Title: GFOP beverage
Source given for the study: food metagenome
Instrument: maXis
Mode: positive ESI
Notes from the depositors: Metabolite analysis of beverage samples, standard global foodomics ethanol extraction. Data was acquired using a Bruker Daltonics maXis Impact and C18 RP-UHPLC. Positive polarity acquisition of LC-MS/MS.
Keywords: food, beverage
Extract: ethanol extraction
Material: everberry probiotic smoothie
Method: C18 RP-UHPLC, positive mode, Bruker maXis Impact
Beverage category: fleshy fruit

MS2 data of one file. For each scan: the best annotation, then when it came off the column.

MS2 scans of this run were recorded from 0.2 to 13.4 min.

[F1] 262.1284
top (>50%) at m/z 216.1233 [C10H18NO4+].
high (20-50%) at m/z 86.0976, 128.1055, 188.1297.
mid (5-20%) at m/z 114.0543 [C5H8NO2+], 132.0655 [C5H10NO3+], 142.0853 [C7H12NO2+], 143.1176, 152.1060 [C9H14NO+], 160.0607 [C6H10NO4+], 174.0755 [C7H12NO4+], 217.1271.
low (<5%) at m/z 84.0466, 110.0599, 170.1166 [C9H16NO2+], 177.0080, 189.1295, 198.1114 [C10H16NO3+], 200.1287 [C10H18NO3+].
Call: C11H20NO6+; most likely C11H19NO6 as [M+H]+. No structure assigned. Class: Carboxylic acids and derivatives. tR 35 s.

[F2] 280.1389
top (>50%) at m/z 216.1223 [C10H18NO4+].
high (20-50%) at m/z 198.1116 [C10H16NO3+], 244.1177 [C11H18NO5+], 262.1273 [C11H20NO6+].
mid (5-20%) at m/z 72.0826, 84.0819 [C5H10N+], 85.0296, 97.0299, 112.0401 [C5H6NO2+], 114.0914 [C6H12NO+], 126.0914 [C7H12NO+], 127.0396 [C6H7O3+], 128.0685, 130.0493 [C5H8NO3+], 130.0860 [C6H12NO2+], 142.0851, 143.0574, 144.1014 [C7H14NO2+], 152.0701 [C8H10NO2+], 154.0853 [C8H12NO2+], 156.1000, 161.0692, 180.1009 [C10H14NO2+], 186.1127 [C9H16NO3+], 196.0966 [C10H14NO3+], 214.1067 [C10H16NO4+], 217.1279, 245.1213.
Call: C11H22NO7+; most likely C11H21NO7 as [M+H]+. No structure assigned. Class: Carboxylic acids and derivatives. tR 22 s.
Chance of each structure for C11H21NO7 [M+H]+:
- CC(C)C(NCC(=O)C(O)C(O)C(O)CO)C(=O)O 22%
- N-(1-Deoxy-1-fructosyl)valine, CC(C)C(NCC1(O)OC(CO)C(O)C1O)C(=O)O 20%
- N-(1-deoxy-fructopyranos-1-yl)-valine betaine, CC(C)C(NCC1(O)OCC(O)C(O)C1O)C(=O)O 19%
- CC(C)C(NC(C=O)C(O)C(O)C(O)CO)C(=O)O 8%
- not listed 31%

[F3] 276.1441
top (>50%) at m/z 230.1380 [C11H20NO4+].
high (20-50%) at m/z 161.0693, 212.1274 [C11H18NO3+], 258.1342 [C12H20NO5+].
mid (5-20%) at m/z 86.0969 [C5H12N+], 87.0328, 88.0397 [C3H6NO2+], 97.0292 [C5H5O2+], 98.0962 [C6H12N+], 112.0396 [C5H6NO2+], 114.0544 [C5H8NO2+], 127.0384 [C6H7O3+], 128.1069 [C7H14NO+], 132.1031, 138.0562, 140.1070 [C8H14NO+], 143.0568, 164.1061 [C10H14NO+], 168.1020 [C9H14NO2+], 170.1179 [C9H16NO2+], 182.1180 [C10H16NO2+], 194.1165 [C11H16NO2+], 210.1121 [C11H16NO3+], 216.1210, 231.1403, 259.1379, 276.1457 [precursor].
low (<5%) at m/z 85.0304.
Call: The ion is C12H22NO6+. Class: Carboxylic acids and derivatives. tR 25 s.

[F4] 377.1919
top (>50%) at m/z 216.1227 [C10H18NO4+].
high (20-50%) at m/z 198.1130 [C10H16NO3+].
mid (5-20%) at m/z 116.0693, 120.0816 [C8H10N+], 150.0920 [C9H12NO+], 180.1002, 234.1340 [C10H20NO5+], 293.1485 [C15H21N2O4+], 295.1649 [C15H23N2O4+], 341.1707 [C16H25N2O6+], 343.1842.
low (<5%) at m/z 114.0900, 156.1034, 182.1175 [C10H16NO2+], 196.0984, 199.1205, 200.0433, 217.1232, 234.0784, 242.1034, 244.1184 [C11H18NO5+], 294.1538, 325.1750, 342.1740, 359.1833 [C16H27N2O7+].
Call: C16H29N2O8+; most likely C16H28N2O8 as [M+H]+. No structure assigned. tR 32 s.
Chance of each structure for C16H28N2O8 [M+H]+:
- CC(C)C(NCC(=O)C(O)C(O)C(O)CO)C(=O)N1CCCC1C(=O)O (in silico) 17%
- not listed 83%

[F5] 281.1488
top (>50%) at m/z 136.0766 [C8H10NO+].
high (20-50%) at m/z 119.0481 [C8H7O+].
mid (5-20%) at m/z 72.0824, 91.0554 [C7H7+], 105.0690, 128.0231, 137.0254, 137.0762.
low (<5%) at m/z 109.0638, 119.0216, 121.0658 [C8H9O+], 165.0538 [C9H9O3+], 177.0012.
Call: Level 3: C14H20N2O4 | [M+H]+ | Tyrosyl-Valine or isomer | CC(C)C(NC(=O)C(N)Cc1ccc(O)cc1)C(=O)O. tR 40 s.

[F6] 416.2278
top (>50%) at m/z 202.1074 [C9H16NO4+], 216.1226 [C10H18NO4+].
high (20-50%) at m/z 123.1168 [C9H15+], 159.0650 [C7H11O4+], 416.2287 [precursor].
mid (5-20%) at m/z 99.0436 [C5H7O2+], 102.0925 [C5H12NO+], 115.0400 [C5H7O3+], 124.1192, 145.0473, 217.1264, 228.1202, 242.1371 [C12H20NO4+].
low (<5%) at m/z 81.0715, 84.0807 [C5H10N+], 176.0881, 203.1129, 229.1265.
Call: C20H34NO8+; most likely C20H33NO8 as [M+H]+. No structure assigned. tR 206 s.
Chance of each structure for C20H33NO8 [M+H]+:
- COC(=O)CCC(=O)OCCN1C(C)(C)CC(OC(=O)CCC(=O)O)CC1(C)C (in silico) 17%
- not listed 83%

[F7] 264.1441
top (>50%) at m/z 200.1278 [C10H18NO3+].
high (20-50%) at m/z 131.0577.
mid (5-20%) at m/z 86.0974 [C5H12N+], 87.0320, 126.0543 [C6H8NO2+], 128.1078 [C7H14NO+], 144.0645 [C6H10NO3+], 182.1170 [C10H16NO2+], 190.0705 [C7H12NO5+], 201.1321, 228.1221 [C11H18NO4+], 246.1351 [C11H20NO5+].
low (<5%) at m/z 98.0968, 132.1040, 158.0806, 218.1385 [C10H20NO4+].
Call: C11H22NO6+; most likely C11H21NO6 as [M+H]+. No structure assigned. Class: Carboxylic acids and derivatives. tR 26 s.
Chance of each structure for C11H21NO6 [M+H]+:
- CC(C)CC(NCC(=O)C(O)C(O)CO)C(=O)O 19%
- CC(C)CC(NCC1(O)OCC(O)C1O)C(=O)O (in silico) 16%
- not listed 65%

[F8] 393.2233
top (>50%) at m/z 216.1232 [C10H18NO4+], 230.1381 [C11H20NO4+], 309.1788.
high (20-50%) at m/z 150.0923 [C9H12NO+], 164.1073 [C10H14NO+], 198.1114 [C10H16NO3+], 210.1116 [C11H16NO3+], 339.1898 [C17H27N2O5+], 357.2036 [C17H29N2O6+].
mid (5-20%) at m/z 96.0457, 114.0920 [C6H12NO+], 151.0938, 154.0860 [C8H12NO2+], 156.1027 [C8H14NO2+], 180.1022 [C10H14NO2+], 182.1165 [C10H16NO2+], 183.1213, 200.1241, 212.1257, 213.1338, 217.1312, 231.1405, 231.1687, 258.1342 [C12H20NO5+], 307.1636 [C16H23N2O4+], 310.1856 [C13H28NO7+], 355.1872, 375.2123 [C17H31N2O7+].
Call: C17H33N2O8+; most likely C17H32N2O8 as [M+H]+. No structure assigned. tR 78 s.

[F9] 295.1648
top (>50%) at m/z 136.0756 [C8H10NO+].
mid (5-20%) at m/z 91.0540 [C7H7+], 119.0489 [C8H7O+], 137.0787.
low (<5%) at m/z 118.0636.
Call: H-Tyr-Leu-OH, CC(C)CC(NC(=O)C(N)Cc1ccc(O)cc1)C(=O)O or a close isomer (C15H22N2O4, [M+H]+). Class: Carboxylic acids and derivatives. tR 126 s.
Chance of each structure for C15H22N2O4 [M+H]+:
- H-Tyr-Leu-OH, CC(C)CC(NC(=O)C(N)Cc1ccc(O)cc1)C(=O)O 41%
- H-Tyr-Ile-OH, CCC(C)C(NC(=O)C(N)Cc1ccc(O)cc1)C(=O)O 9%
- not listed 50%

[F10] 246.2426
top (>50%) at m/z 246.2419 [precursor].
mid (5-20%) at m/z 88.0758, 102.0930, 106.0845, 202.2166 [C12H28NO+], 228.2331 [C14H30NO+].
Call: The ion is C14H32NO2+. Class: Fatty Acyls. tR 303 s.

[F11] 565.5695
top (>50%) at m/z 282.2788 [C18H36NO+], 310.3107 [C20H40NO+].
high (20-50%) at m/z 299.3052 [C18H39N2O+], 311.3164, 327.3374 [C20H43N2O+].
mid (5-20%) at m/z 135.0061, 216.9270, 242.8470, 281.2963 [C18H37N2+], 283.2840, 300.3097, 309.3246 [C20H41N2+], 312.3227, 328.3325, 565.5656 [precursor].
low (<5%) at m/z 282.2236.
Call: C36H73N2O2+; most likely C36H72N2O2 as [M+H]+. No structure assigned. Class: Fatty Acyls. tR 786 s.
Chance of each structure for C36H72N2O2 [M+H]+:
- N-[2-(hexadecanoylamino)ethyl]octadecanamide, CCCCCCCCCCCCCCCCCC(=O)NCCNC(=O)CCCCCCCCCCCCCCC 60%
- not listed 40%

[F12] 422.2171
top (>50%) at m/z 137.0594 [C8H9O2+], 163.0754 [C10H11O2+].
high (20-50%) at m/z 147.0441 [C9H7O2+], 161.0587 [C10H9O2+], 189.0914 [C12H13O2+], 207.1001.
mid (5-20%) at m/z 107.0497 [C7H7O+], 119.0491 [C8H7O+], 135.0791, 138.0642, 149.0597 [C9H9O2+], 150.0687, 151.0738, 161.0969 [C11H13O+], 162.0671 [C10H10O2+•], 164.0783, 175.0759 [C11H11O2+], 179.0698 [C10H11O3+], 181.0867 [C10H13O3+], 190.0936, 219.1007 [C13H15O3+], 227.1049, 285.1112, 287.1289 [C17H19O4+], 311.1276 [C19H19O4+], 313.1418 [C19H21O4+].
low (<5%) at m/z 131.0500 [C9H7O+], 195.1006 [C11H15O3+].
Call: C22H32NO7+; most likely C22H28O7 as [M+NH4]+. No structure assigned. tR 206 s.

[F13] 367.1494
top (>50%) at m/z 144.0808 [C10H10N+], 146.0601 [C9H8NO+], 188.0698 [C11H10NO2+].
high (20-50%) at m/z 130.0649 [C9H8N+], 132.0815 [C9H10N+], 156.0803 [C11H10N+], 218.0650 [C8H12NO6+], 229.0965 [C13H13N2O2+], 332.1142 [C17H18NO6+].
mid (5-20%) at m/z 118.0647 [C8H8N+], 145.0833, 147.0593, 159.0903, 168.0808 [C12H10N+], 170.0591 [C11H8NO+], 172.0604 [C7H10NO4+], 180.0778, 182.0596 [C12H8NO+], 183.0920 [C12H11N2+], 184.0731, 189.0747, 198.0919 [C13H12NO+], 240.1017 [C15H14NO2+], 258.1128 [C15H16NO3+], 276.1234 [C15H18NO4+], 303.1327 [C16H19N2O4+], 314.0981, 349.1356.
Call: Level 3: C17H22N2O7 | [M+H]+ | 1-beta-D-Glucopyranosyl-L-tryptophan or isomer | NC(Cc1cn(C2OC(CO)C(O)C(O)C2O)c2ccccc12)C(=O)O. (Nucleosides, nucleotides, and analogues / Nucleoside and nucleotide analogues). tR 54 s.

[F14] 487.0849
top (>50%) at m/z 324.0229 [C15H9NaO7+•], 487.0846 [precursor].
high (20-50%) at m/z 325.0342, 335.0934 [C20H15O5+], 395.0306.
mid (5-20%) at m/z 185.0381, 202.1107, 216.1250, 230.1321, 303.0520 [C15H11O7+], 326.0320, 355.1757, 377.0160 [C16H9O11+].
Call: Hyperoside, O=c1c(OC2OC(CO)C(O)C(O)C2O)c(-c2ccc(O)c(O)c2)oc2cc(O)cc(O)c12 or a close isomer (C21H20O12, [M+Na]+). Class: Flavonoids. tR 228 s.
Chance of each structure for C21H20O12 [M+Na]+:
- Hyperoside, O=c1c(OC2OC(CO)C(O)C(O)C2O)c(-c2ccc(O)c(O)c2)oc2cc(O)cc(O)c12 39%
- Spiraeoside, O=c1c(O)c(-c2ccc(OC3OC(CO)C(O)C(O)C3O)c(O)c2)oc2cc(O)cc(O)c12 4%
- not listed 57%

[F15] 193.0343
top (>50%) at m/z 111.0078 [C5H3O3+], 139.0017.
high (20-50%) at m/z 68.9976 [C3HO2+], 129.0182 [C5H5O4+].
mid (5-20%) at m/z 87.0089, 138.0652, 140.0069.
low (<5%) at m/z 110.0713, 157.0126.
Call: [M+H]+ of Citric acid (C6H8O7); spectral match. O=C(O)CC(O)(CC(=O)O)C(=O)O Regioisomers cannot be ruled out by MS2. tR 22 s.

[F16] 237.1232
top (>50%) at m/z 120.0807 [C8H10N+].
mid (5-20%) at m/z 103.0559, 121.0816, 166.0860 [C9H12NO2+].
low (<5%) at m/z 107.0473.
Call: C12H17N2O3+; most likely C12H16N2O3 as [M+H]+. No structure assigned. Class: Carboxylic acids and derivatives. tR 59 s.
Chance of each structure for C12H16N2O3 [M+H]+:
- Ala-phe, CC(N)C(=O)NC(Cc1ccccc1)C(=O)O 30%
- beta-Ala-Phe, NCCC(=O)NC(Cc1ccccc1)C(=O)O 6%
- not listed 64%

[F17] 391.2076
top (>50%) at m/z 230.1394 [C11H20NO4+].
high (20-50%) at m/z 212.1272 [C11H18NO3+], 355.1855 [C17H27N2O6+].
mid (5-20%) at m/z 86.0964 [C5H12N+], 116.0704 [C5H10NO2+], 128.1064 [C7H14NO+], 164.1085, 194.1141, 229.1558 [C11H21N2O3+], 231.1326 [C10H19N2O4+], 248.1454, 307.1649 [C16H23N2O4+], 309.1844, 357.1995, 373.2000.
low (<5%) at m/z 69.0332 [C4H5O+], 130.0496 [C5H8NO3+], 165.1007, 170.0824 [C8H12NO3+].
Call: C17H31N2O8+; most likely C17H30N2O8 as [M+H]+. No structure assigned. Class: Carboxylic acids and derivatives. tR 72 s.
Chance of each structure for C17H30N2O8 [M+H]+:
- CC(C)CC(NCC(=O)C(O)C(O)C(O)CO)C(=O)N1CCCC1C(=O)O (in silico) 17%
- CCC(C)C(NCC(=O)C(O)C(O)C(O)CO)C(=O)N1CCCC1C(=O)O (in silico) 3%
- not listed 80%

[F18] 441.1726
top (>50%) at m/z 163.0389 [C9H7O3+], 441.1740 [precursor].
mid (5-20%) at m/z 135.0431 [C8H7O2+], 145.0280 [C9H5O2+], 164.0430.
low (<5%) at m/z 162.9972, 203.0520.
Call: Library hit: O=C(C=Cc1ccc(O)c(O)c1)OCC1OC(OC2CCCCC2O)C(O)C(O)C1O; C21H28O10; [M+H]+. Isomers are not excluded. tR 182 s.
